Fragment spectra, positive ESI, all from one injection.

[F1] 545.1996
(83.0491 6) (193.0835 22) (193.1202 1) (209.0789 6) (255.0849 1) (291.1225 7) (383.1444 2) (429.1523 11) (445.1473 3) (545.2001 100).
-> C26H34NaO11+; most likely C26H34O11 as [M+Na]+. No structure assigned. Retention 2.7 min.
Possible structures for C26H34O11 [M+Na]+ (probability): CC=C(C)C(=O)OC(c1cc(OC)c2c(c1)OCO2)C(C)OC(=O)C(C)(O)C(C)OC(=O)C1(C)OC1C, p=43%; COc1cc(C(OC(=O)C(C)(O)C(C)OC(=O)C=C(C)C)C(C)OC(=O)C2(C)OC2C)cc2c1OCO2, p=6%; CC=C(C)C(=O)OC(C)C(C)(O)C(=O)OC(c1cc(OC)c2c(c1)OCO2)C(C)OC(=O)C1(C)OC1C, p=5%; none of these, p=46%
Peak assignments: 83.0491 = C5H7O+; 193.0835 = C9H14NaO3+; 193.1202 = C10H18NaO2+; 209.0789 = C9H14NaO4+; 255.0849 = C12H15O6+; 291.1225 = C16H19O5+; 383.1444 = C20H24NaO6+ (loss of C6H10O5); 545.2001 = C26H34NaO11+ precursor

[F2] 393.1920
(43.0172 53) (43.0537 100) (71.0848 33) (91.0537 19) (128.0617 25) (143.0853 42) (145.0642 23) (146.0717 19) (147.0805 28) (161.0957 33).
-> C21H29O7+; most likely C21H28O7 as [M+H]+. No structure assigned. Retention 2.8 min.
Peak assignments: 43.0172 = C2H3O+; 43.0537 = C3H7+; 71.0848 = C5H11+; 91.0537 = C7H7+; 128.0617 = C10H8+•; 143.0853 = C11H11+; 145.0642 = C10H9O+; 146.0717 = C10H10O+•; 147.0805 = C10H11O+; 161.0957 = C11H13O+

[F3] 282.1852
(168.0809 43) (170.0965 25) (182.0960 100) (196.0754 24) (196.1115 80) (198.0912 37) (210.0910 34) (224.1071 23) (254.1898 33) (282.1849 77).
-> C19H24NO+; most likely C19H23NO as [M+H]+. No structure assigned. Retention 2.6 min.
Peak assignments: 168.0809 = C12H10N+ (loss of C7H14O); 170.0965 = C12H12N+ (loss of C7H12O); 182.0960 = C13H12N+ (loss of C6H12O); 196.0754 = C13H10NO+ (loss of C6H14); 196.1115 = C14H14N+ (loss of C5H10O); 198.0912 = C13H12NO+ (loss of C6H12); 210.0910 = C14H12NO+ (loss of C5H12); 224.1071 = C15H14NO+ (loss of C4H10); 254.1898 = C18H24N+ (loss of CO); 282.1849 = C19H24NO+ precursor

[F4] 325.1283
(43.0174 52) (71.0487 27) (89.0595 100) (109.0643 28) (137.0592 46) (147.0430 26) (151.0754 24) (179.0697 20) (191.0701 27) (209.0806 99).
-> C16H21O7+; most likely C16H20O7 as [M+H]+. No structure assigned. Retention 2.1 min.
Possible structures for C16H20O7 [M+H]+ (probability): COc1cc(C(O)C(C)OC(=O)C2(C)OC2C)cc2c1OCO2 (in silico), p=13%; none of these, p=87%
Peak assignments: 43.0174 = C2H3O+; 71.0487 = C4H7O+; 89.0595 = C4H9O2+; 109.0643 = C7H9O+; 137.0592 = C8H9O2+ (loss of C8H12O5); 147.0430 = C9H7O2+ (loss of C7H14O5); 151.0754 = C9H11O2+ (loss of C7H10O5); 179.0697 = C10H11O3+ (loss of C6H10O4); 191.0701 = C11H11O3+ (loss of C5H10O4); 209.0806 = C11H13O4+ (loss of C5H8O3)

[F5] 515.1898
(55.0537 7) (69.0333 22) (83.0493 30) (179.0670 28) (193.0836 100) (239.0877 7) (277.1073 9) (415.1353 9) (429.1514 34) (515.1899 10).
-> C25H32NaO10+; most likely C25H32O10 as [M+Na]+. No structure assigned. Retention 3.0 min.
Peak assignments: 55.0537 = C4H7+; 69.0333 = C4H5O+; 83.0493 = C5H7O+; 179.0670 = C8H12NaO3+; 193.0836 = C9H14NaO3+; 239.0877 = C10H16NaO5+; 277.1073 = C15H17O5+; 415.1353 = C20H24NaO8+ (loss of C5H8O2); 515.1899 = C25H32NaO10+ precursor

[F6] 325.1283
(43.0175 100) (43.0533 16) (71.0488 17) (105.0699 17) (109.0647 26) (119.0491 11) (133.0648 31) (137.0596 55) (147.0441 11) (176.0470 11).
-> C16H21O7+; most likely C16H20O7 as [M+H]+. No structure assigned. Retention 2.1 min.
Peak assignments: 43.0175 = C2H3O+; 43.0533 = C3H7+; 71.0488 = C4H7O+; 105.0699 = C8H9+; 109.0647 = C7H9O+; 119.0491 = C8H7O+; 133.0648 = C9H9O+ (loss of C7H12O6); 137.0596 = C8H9O2+ (loss of C8H12O5); 147.0441 = C9H7O2+ (loss of C7H14O5); 176.0470 = C10H8O3+•

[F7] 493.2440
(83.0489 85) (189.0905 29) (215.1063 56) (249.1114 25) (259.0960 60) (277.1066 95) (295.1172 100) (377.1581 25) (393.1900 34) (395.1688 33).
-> C26H37O9+; most likely C26H36O9 as [M+H]+. No structure assigned. Retention 2.8 min.
Peak assignments: 83.0489 = C5H7O+; 189.0905 = C12H13O2+; 215.1063 = C14H15O2+; 249.1114 = C14H17O4+; 259.0960 = C15H15O4+; 277.1066 = C15H17O5+; 295.1172 = C15H19O6+ (loss of C11H18O3); 377.1581 = C20H25O7+ (loss of C6H12O2); 393.1900 = C21H29O7+ (loss of C5H8O2); 395.1688 = C20H27O8+ (loss of C6H10O)

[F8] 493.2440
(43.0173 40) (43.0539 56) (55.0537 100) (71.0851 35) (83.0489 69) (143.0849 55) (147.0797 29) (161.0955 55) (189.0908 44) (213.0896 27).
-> Ion formula C26H37O9+; adduct and structure open. Retention 2.8 min.
Peak assignments: 43.0173 = C2H3O+; 43.0539 = C3H7+; 55.0537 = C4H7+; 71.0851 = C5H11+; 83.0489 = C5H7O+; 143.0849 = C11H11+; 147.0797 = C10H11O+; 161.0955 = C11H13O+; 189.0908 = C12H13O2+; 213.0896 = C14H13O2+

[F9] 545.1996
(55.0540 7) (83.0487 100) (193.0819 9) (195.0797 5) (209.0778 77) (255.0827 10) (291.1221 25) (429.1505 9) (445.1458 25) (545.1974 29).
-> C26H34NaO11+; most likely C26H34O11 as [M+Na]+. No structure assigned. Likely class: Benzodioxoles. Retention 2.7 min.
Possible structures for C26H34O11 [M+Na]+ (probability): CC=C(C)C(=O)OC(c1cc(OC)c2c(c1)OCO2)C(C)OC(=O)C(C)(O)C(C)OC(=O)C1(C)OC1C, p=43%; COc1cc(C(OC(=O)C(C)(O)C(C)OC(=O)C=C(C)C)C(C)OC(=O)C2(C)OC2C)cc2c1OCO2, p=6%; CC=C(C)C(=O)OC(C)C(C)(O)C(=O)OC(c1cc(OC)c2c(c1)OCO2)C(C)OC(=O)C1(C)OC1C, p=5%; none of these, p=46%
Peak assignments: 55.0540 = C4H7+; 83.0487 = C5H7O+; 195.0797 = C14H11O+; 209.0778 = C9H14NaO4+; 255.0827 = C10H16NaO6+; 291.1221 = C16H19O5+; 429.1505 = C21H26NaO8+ (loss of C5H8O3); 545.1974 = C26H34NaO11+ precursor

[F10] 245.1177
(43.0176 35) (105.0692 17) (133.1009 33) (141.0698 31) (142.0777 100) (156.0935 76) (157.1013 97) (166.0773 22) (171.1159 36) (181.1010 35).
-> Level 3: related to the [M+H-H2O]+ ion of a known compound, CC1=C2CC3OC3(C)CCC3OC3(C)CC2(O)OC1=O, with -H2O (-18.0106 Da). Ion formula C15H17O3+. The link is tentative. Retention 3.0 min.
Peak assignments: 105.0692 = C8H9+ (loss of C7H8O3); 133.1009 = C10H13+ (loss of C5H4O3); 141.0698 = C11H9+ (loss of C4H8O3); 142.0777 = C11H10+•; 156.0935 = C12H12+•; 157.1013 = C12H13+ (loss of C3H4O3); 166.0773 = C13H10+•; 171.1159 = C13H15+ (loss of C2H2O3); 181.1010 = C14H13+ (loss of CH2O2 + H2O)

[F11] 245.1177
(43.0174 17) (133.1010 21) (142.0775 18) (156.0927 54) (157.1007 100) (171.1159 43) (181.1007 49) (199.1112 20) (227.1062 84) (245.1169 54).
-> Ion formula C15H17O3+; adduct and structure open. Retention 2.8 min.
Peak assignments: 43.0174 = C2H3O+; 133.1010 = C10H13+ (loss of C5H4O3); 142.0775 = C11H10+•; 156.0927 = C12H12+•; 157.1007 = C12H13+ (loss of C3H4O3); 171.1159 = C13H15+ (loss of C2H2O3); 181.1007 = C14H13+ (loss of CH2O2 + H2O); 199.1112 = C14H15O+ (loss of CH2O2); 227.1062 = C15H15O2+ (loss of H2O); 245.1169 = C15H17O3+ precursor

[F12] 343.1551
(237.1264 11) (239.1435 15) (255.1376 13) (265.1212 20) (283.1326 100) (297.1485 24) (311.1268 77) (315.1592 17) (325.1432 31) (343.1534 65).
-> Ion formula C20H23O5+; adduct and structure open. Possibly formed in the source. Retention 2.3 min.
Peak assignments: 237.1264 = C17H17O+ (loss of C3H6O4); 239.1435 = C17H19O+ (loss of C3H4O4); 255.1376 = C17H19O2+ (loss of C3H4O3); 265.1212 = C18H17O2+ (loss of C2H6O3); 283.1326 = C18H19O3+ (loss of C2H4O2); 297.1485 = C19H21O3+ (loss of CH2O2); 311.1268 = C19H19O4+ (loss of CH4O); 315.1592 = C19H23O4+ (loss of CO); 325.1432 = C20H21O4+ (loss of H2O); 343.1534 = C20H23O5+ precursor

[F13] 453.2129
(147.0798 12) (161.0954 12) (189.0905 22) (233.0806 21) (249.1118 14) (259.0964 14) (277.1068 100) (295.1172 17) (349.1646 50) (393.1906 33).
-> C23H33O9+; most likely C23H32O9 as [M+H]+. No structure assigned. Retention 2.7 min.
Peak assignments: 147.0798 = C10H11O+; 161.0954 = C11H13O+; 189.0905 = C12H13O2+; 233.0806 = C13H13O4+; 249.1118 = C14H17O4+; 259.0964 = C15H15O4+ (loss of C8H18O5); 277.1068 = C15H17O5+ (loss of C8H16O4); 295.1172 = C15H19O6+ (loss of C8H14O3); 349.1646 = C19H25O6+ (loss of C4H8O3); 393.1906 = C21H29O7+ (loss of C2H4O2)

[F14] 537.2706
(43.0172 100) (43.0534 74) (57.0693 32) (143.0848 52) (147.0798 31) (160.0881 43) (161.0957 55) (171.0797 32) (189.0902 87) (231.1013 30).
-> Ion formula C28H41O10+; adduct and structure open. Retention 3.9 min.
Peak assignments: 43.0172 = C2H3O+; 43.0534 = C3H7+; 57.0693 = C4H9+; 143.0848 = C11H11+; 147.0798 = C10H11O+; 160.0881 = C11H12O+•; 161.0957 = C11H13O+; 171.0797 = C12H11O+; 189.0902 = C12H13O2+; 231.1013 = C14H15O3+

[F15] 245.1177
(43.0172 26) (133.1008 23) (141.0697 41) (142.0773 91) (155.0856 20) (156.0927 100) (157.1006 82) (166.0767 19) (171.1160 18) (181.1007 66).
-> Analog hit: Pterosin A | Cc1cc2c(c(C)c1CCO)C(=O)C(C)(CO)C2 | [M+H]+ | delta -4.0313 | -H4. Likely C15H16O3, observed as [M+H]+. The link is tentative. Retention 2.8 min.
Peak assignments: 133.1008 = C10H13+ (loss of C5H4O3); 141.0697 = C11H9+ (loss of C4H8O3); 142.0773 = C11H10+•; 155.0856 = C12H11+ (loss of C3H6O3); 156.0927 = C12H12+•; 157.1006 = C12H13+ (loss of C3H4O3); 166.0767 = C13H10+•; 171.1160 = C13H15+ (loss of C2H2O3); 181.1007 = C14H13+ (loss of CH2O2 + H2O)

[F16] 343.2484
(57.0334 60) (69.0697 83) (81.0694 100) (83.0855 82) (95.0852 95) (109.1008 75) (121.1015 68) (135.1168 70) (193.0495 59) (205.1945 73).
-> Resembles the [M+H-H2O]+ spectrum of MG 16:1 (m/z 311.2581); the precursor differs by +O2. That gives C19H35O5+. Suggests two more oxygens. The scaffold is a hypothesis. Retention 2.1 min.
Peak assignments: 57.0334 = C3H5O+; 69.0697 = C5H9+; 81.0694 = C6H9+; 83.0855 = C6H11+; 95.0852 = C7H11+; 109.1008 = C8H13+; 121.1015 = C9H13+; 135.1168 = C10H15+

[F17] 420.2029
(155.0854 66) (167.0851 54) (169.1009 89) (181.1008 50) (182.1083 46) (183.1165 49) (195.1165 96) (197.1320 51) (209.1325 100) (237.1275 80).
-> C22H30NO7+; most likely C22H26O7 as [M+NH4]+. No structure assigned. Retention 2.3 min.
Possible structures for C22H26O7 [M+NH4]+ (probability): C=C1CC23CC1CCC2C12OC(=O)C(C)(C4OC4C1OC(C)=O)C2C3C(=O)OC, p=6%; C=C1CC23CC1(OC(C)=O)CCC2C12CCC(=O)C(C)(C(=O)O1)C2C3C(=O)OC, p=6%; none of these, p=88%
Peak assignments: 155.0854 = C12H11+; 167.0851 = C13H11+; 169.1009 = C13H13+; 181.1008 = C14H13+; 182.1083 = C14H14+•; 183.1165 = C14H15+; 195.1165 = C15H15+; 197.1320 = C15H17+; 209.1325 = C16H17+; 237.1275 = C17H17O+ (loss of C5H13NO6)

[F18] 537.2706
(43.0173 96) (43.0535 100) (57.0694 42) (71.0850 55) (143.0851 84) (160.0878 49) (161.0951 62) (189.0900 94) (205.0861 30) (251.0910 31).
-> Ion formula C28H41O10+; adduct and structure open. Retention 3.8 min.
Peak assignments: 43.0173 = C2H3O+; 43.0535 = C3H7+; 57.0694 = C4H9+; 71.0850 = C5H11+; 143.0851 = C11H11+; 160.0878 = C11H12O+•; 161.0951 = C11H13O+; 189.0900 = C12H13O2+; 205.0861 = C12H13O3+; 251.0910 = C13H15O5+

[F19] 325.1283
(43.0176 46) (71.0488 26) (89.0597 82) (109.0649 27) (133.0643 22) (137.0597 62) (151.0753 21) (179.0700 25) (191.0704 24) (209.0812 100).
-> C16H21O7+; most likely C16H20O7 as [M+H]+. No structure assigned. Retention 2.1 min.
Possible structures for C16H20O7 [M+H]+ (probability): COc1cc(C(O)C(C)OC(=O)C2(C)OC2C)cc2c1OCO2 (in silico), p=13%; none of these, p=87%
Peak assignments: 43.0176 = C2H3O+; 71.0488 = C4H7O+; 89.0597 = C4H9O2+; 109.0649 = C7H9O+; 133.0643 = C9H9O+ (loss of C7H12O6); 137.0597 = C8H9O2+ (loss of C8H12O5); 151.0753 = C9H11O2+ (loss of C7H10O5); 179.0700 = C10H11O3+ (loss of C6H10O4); 191.0704 = C11H11O3+ (loss of C5H10O4); 209.0812 = C11H13O4+ (loss of C5H8O3)

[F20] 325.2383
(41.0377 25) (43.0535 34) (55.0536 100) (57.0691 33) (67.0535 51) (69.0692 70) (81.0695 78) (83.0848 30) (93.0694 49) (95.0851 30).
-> Ion formula C19H33O4+; adduct and structure open. Retention 3.8 min.
Peak assignments: 41.0377 = C3H5+; 43.0535 = C3H7+; 55.0536 = C4H7+; 57.0691 = C4H9+; 67.0535 = C5H7+; 69.0692 = C5H9+; 81.0695 = C6H9+; 83.0848 = C6H11+; 93.0694 = C7H9+; 95.0851 = C7H11+

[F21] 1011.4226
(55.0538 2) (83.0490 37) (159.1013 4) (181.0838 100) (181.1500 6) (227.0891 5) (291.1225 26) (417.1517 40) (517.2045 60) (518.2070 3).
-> Ion formula C50H68NaO20+; adduct and structure open. Likely class: Benzodioxoles. Retention 3.1 min.
Peak assignments: 83.0490 = C5H7O+; 159.1013 = C8H15O3+; 181.0838 = C8H14NaO3+; 227.0891 = C9H16NaO5+; 291.1225 = C16H19O5+

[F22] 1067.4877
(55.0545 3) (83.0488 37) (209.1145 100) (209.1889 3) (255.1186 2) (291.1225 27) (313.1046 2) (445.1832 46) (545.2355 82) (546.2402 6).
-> Ion formula C54H76NaO20+; adduct and structure open. Retention 3.8 min.
Peak assignments: 83.0488 = C5H7O+; 209.1145 = C10H18NaO3+; 291.1225 = C16H19O5+

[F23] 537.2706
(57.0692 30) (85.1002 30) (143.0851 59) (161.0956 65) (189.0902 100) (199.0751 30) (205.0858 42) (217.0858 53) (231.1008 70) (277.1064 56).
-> C28H41O10+; most likely C28H40O10 as [M+H]+. No structure assigned. Retention 3.9 min.
Peak assignments: 57.0692 = C4H9+; 85.1002 = C6H13+; 143.0851 = C11H11+; 161.0956 = C11H13O+; 189.0902 = C12H13O2+; 199.0751 = C13H11O2+; 205.0858 = C12H13O3+; 217.0858 = C13H13O3+; 231.1008 = C14H15O3+; 277.1064 = C15H17O5+

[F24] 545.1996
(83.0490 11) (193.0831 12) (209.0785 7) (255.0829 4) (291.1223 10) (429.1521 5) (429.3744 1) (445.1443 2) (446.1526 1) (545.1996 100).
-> C26H34NaO11+; most likely C26H34O11 as [M+Na]+. No structure assigned. Retention 2.7 min.
Possible structures for C26H34O11 [M+Na]+ (probability): CC=C(C)C(=O)OC(c1cc(OC)c2c(c1)OCO2)C(C)OC(=O)C(C)(O)C(C)OC(=O)C1(C)OC1C, p=43%; COc1cc(C(OC(=O)C(C)(O)C(C)OC(=O)C=C(C)C)C(C)OC(=O)C2(C)OC2C)cc2c1OCO2, p=6%; CC=C(C)C(=O)OC(C)C(C)(O)C(=O)OC(c1cc(OC)c2c(c1)OCO2)C(C)OC(=O)C1(C)OC1C, p=5%; none of these, p=46%
Peak assignments: 83.0490 = C5H7O+; 193.0831 = C9H14NaO3+; 209.0785 = C9H14NaO4+; 255.0829 = C10H16NaO6+; 291.1223 = C16H19O5+; 445.1443 = C21H26NaO9+ (loss of C5H8O2); 545.1996 = C26H34NaO11+ precursor

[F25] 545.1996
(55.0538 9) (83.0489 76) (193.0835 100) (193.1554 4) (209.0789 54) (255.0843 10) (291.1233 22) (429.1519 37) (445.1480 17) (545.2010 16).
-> C26H34NaO11+; most likely C26H34O11 as [M+Na]+. No structure assigned. Likely class: Benzodioxoles. Retention 2.7 min.
Possible structures for C26H34O11 [M+Na]+ (probability): CC=C(C)C(=O)OC(c1cc(OC)c2c(c1)OCO2)C(C)OC(=O)C(C)(O)C(C)OC(=O)C1(C)OC1C, p=43%; COc1cc(C(OC(=O)C(C)(O)C(C)OC(=O)C=C(C)C)C(C)OC(=O)C2(C)OC2C)cc2c1OCO2, p=6%; CC=C(C)C(=O)OC(C)C(C)(O)C(=O)OC(c1cc(OC)c2c(c1)OCO2)C(C)OC(=O)C1(C)OC1C, p=5%; none of these, p=46%
Peak assignments: 55.0538 = C4H7+; 83.0489 = C5H7O+; 193.0835 = C9H14NaO3+; 209.0789 = C9H14NaO4+; 291.1233 = C16H19O5+; 545.2010 = C26H34NaO11+ precursor

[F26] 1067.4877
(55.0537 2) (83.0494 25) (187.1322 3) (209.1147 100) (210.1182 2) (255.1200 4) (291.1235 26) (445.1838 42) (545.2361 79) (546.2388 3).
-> Ion formula C54H76NaO20+; adduct and structure open. Likely class: Benzodioxoles. Retention 3.8 min.
Peak assignments: 83.0494 = C5H7O+; 209.1147 = C10H18NaO3+; 255.1200 = C11H20NaO5+; 291.1235 = C16H19O5+

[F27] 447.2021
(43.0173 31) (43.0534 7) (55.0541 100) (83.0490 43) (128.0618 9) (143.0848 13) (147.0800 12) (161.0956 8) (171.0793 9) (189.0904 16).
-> C24H31O8+; most likely C24H30O8 as [M+H]+. No structure assigned. Retention 3.1 min.
Peak assignments: 43.0173 = C2H3O+; 43.0534 = C3H7+; 55.0541 = C4H7+; 83.0490 = C5H7O+; 143.0848 = C11H11+; 147.0800 = C10H11O+; 161.0956 = C11H13O+; 171.0793 = C12H11O+; 189.0904 = C12H13O2+

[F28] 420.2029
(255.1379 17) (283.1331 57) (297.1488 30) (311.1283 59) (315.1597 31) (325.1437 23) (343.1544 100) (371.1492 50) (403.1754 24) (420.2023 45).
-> C22H30NO7+; most likely C22H26O7 as [M+NH4]+. No structure assigned. Retention 2.3 min.
Possible structures for C22H26O7 [M+NH4]+ (probability): C=C1CC23CC1CCC2C12OC(=O)C(C)(C4OC4C1OC(C)=O)C2C3C(=O)OC, p=8%; C=CC1(C)CCC2C(C)(COC(C)=O)C3C=C4C=C(OC)OC(=O)C1C42OC3=O, p=7%; none of these, p=85%
Peak assignments: 255.1379 = C17H19O2+ (loss of C5H11NO5); 283.1331 = C18H19O3+ (loss of C4H11NO4); 297.1488 = C19H21O3+ (loss of C3H9NO4); 311.1283 = C19H19O4+ (loss of C3H11NO3); 315.1597 = C19H23O4+ (loss of C3H7NO3); 325.1437 = C20H21O4+ (loss of C2H9NO3); 343.1544 = C20H23O5+ (loss of C2H7NO2); 371.1492 = C21H23O6+ (loss of CH7NO); 403.1754 = C22H27O7+ (loss of NH3); 420.2023 = C22H30NO7+ precursor

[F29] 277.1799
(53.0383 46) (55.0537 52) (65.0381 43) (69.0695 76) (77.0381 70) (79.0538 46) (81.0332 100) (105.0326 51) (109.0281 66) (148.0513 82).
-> Ion formula C17H25O3+; adduct and structure open. Retention 2.8 min.
Peak assignments: 53.0383 = C4H5+; 55.0537 = C4H7+; 65.0381 = C5H5+; 69.0695 = C5H9+; 77.0381 = C6H5+; 79.0538 = C6H7+ (loss of C11H18O3); 81.0332 = C5H5O+ (loss of C12H20O2); 105.0326 = C7H5O+ (loss of C10H20O2); 109.0281 = C6H5O2+ (loss of C11H20O); 148.0513 = C9H8O2+•

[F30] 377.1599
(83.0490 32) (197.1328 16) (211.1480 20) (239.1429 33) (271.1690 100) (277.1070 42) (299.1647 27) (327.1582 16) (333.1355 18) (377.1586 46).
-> C20H25O7+; most likely C20H24O7 as [M+H]+. No structure assigned. Retention 2.4 min.
Peak assignments: 83.0490 = C5H7O+; 197.1328 = C15H17+ (loss of C5H8O7); 211.1480 = C16H19+ (loss of C4H6O7); 239.1429 = C17H19O+ (loss of C3H6O6); 271.1690 = C18H23O2+ (loss of C2H2O5); 277.1070 = C15H17O5+ (loss of C5H8O2); 299.1647 = C19H23O3+ (loss of CH2O4); 377.1586 = C20H25O7+ precursor

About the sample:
Organism or sample type: Thapsia garganica
Preparation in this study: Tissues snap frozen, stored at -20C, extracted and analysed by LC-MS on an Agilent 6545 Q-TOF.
Project: Thapsia Chemical Defense
